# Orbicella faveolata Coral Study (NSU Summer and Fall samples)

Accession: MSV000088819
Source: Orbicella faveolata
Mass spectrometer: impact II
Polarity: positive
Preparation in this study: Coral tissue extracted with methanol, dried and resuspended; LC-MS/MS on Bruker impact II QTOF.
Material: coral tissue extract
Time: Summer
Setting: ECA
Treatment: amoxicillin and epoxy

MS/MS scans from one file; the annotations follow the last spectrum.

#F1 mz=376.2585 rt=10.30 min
125.070: I = 5 C6H9N2O+, 209.128: I = 20 C11H17N2O2+ loss of C10H17NO, 218.128: I = 12 C12H16N3O+ loss of C9H18O2, 292.202: I = 24 C16H26N3O2+ loss of C5H8O, 302.186: I = 17 C17H24N3O2+ loss of C4H10O, 376.258: I = 100 C21H34N3O3+ (precursor)
#F2 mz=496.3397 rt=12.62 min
86.096: I = 17 C5H12N+, 104.107: I = 47 C5H14NO+, 125.000: I = 16 C2H6O4P+, 184.073: I = 100 C5H15NO4P+, 496.338: I = 59 C24H51NO7P+ (precursor)
#F3 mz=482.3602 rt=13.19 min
86.097: I = 30 C5H12N+, 104.107: I = 100 C5H14NO+, 105.111: I = 7, 125.000: I = 31 C2H6O4P+, 166.063: I = 11 C5H13NO3P+, 184.074: I = 54 C5H15NO4P+, 482.360: I = 88 C24H53NO6P+ (precursor)
#F4 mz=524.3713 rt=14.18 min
86.097: I = 16 C5H12N+, 104.107: I = 52 C5H14NO+, 125.000: I = 12 C2H6O4P+, 184.074: I = 100 C5H15NO4P+, 185.077: I = 5, 524.370: I = 40 C26H55NO7P+ (precursor)
#F5 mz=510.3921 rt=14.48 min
86.097: I = 25 C5H12N+, 104.107: I = 100 C5H14NO+, 125.000: I = 25 C2H6O4P+, 166.063: I = 8 C5H13NO3P+, 184.073: I = 51 C5H15NO4P+, 510.391: I = 62 C26H57NO6P+ (precursor)

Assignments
F1 (376.2585): Likely formula C21H33N3O3 ([M+H]+, ion C21H34N3O3+).
Structure candidates for C21H33N3O3 [M+H]+, most likely first: CC(C)(C)C(=O)Nc1cc(NC(=O)C(C)(C)C)cc(NC(=O)C(C)(C)C)c1, p=0.53; N-[3,5-bis(2-methylbutanoylamino)phenyl]-2-methylbutanamide, CCC(C)C(=O)Nc1cc(NC(=O)C(C)CC)cc(NC(=O)C(C)CC)c1, p=0.06; N-[3,5-bis(3-methylbutanoylamino)phenyl]-3-methylbutanamide, CC(C)CC(=O)Nc1cc(NC(=O)CC(C)C)cc(NC(=O)CC(C)C)c1, p=0.03; not listed, p=0.38
F2 (496.3397): [M+H]+ of LPC 16:0, C24H50NO7P (rule-based lipid annotation).
F3 (482.3602): LPC O-16:0, C24H52NO6P, [M+H]+ (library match).
F4 (524.3713): [M+H]+ of LPC 18:0, C26H54NO7P (rule-based lipid annotation).
F5 (510.3921): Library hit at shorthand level: LPC O-18:0 | C26H56NO6P | [M+H]+.
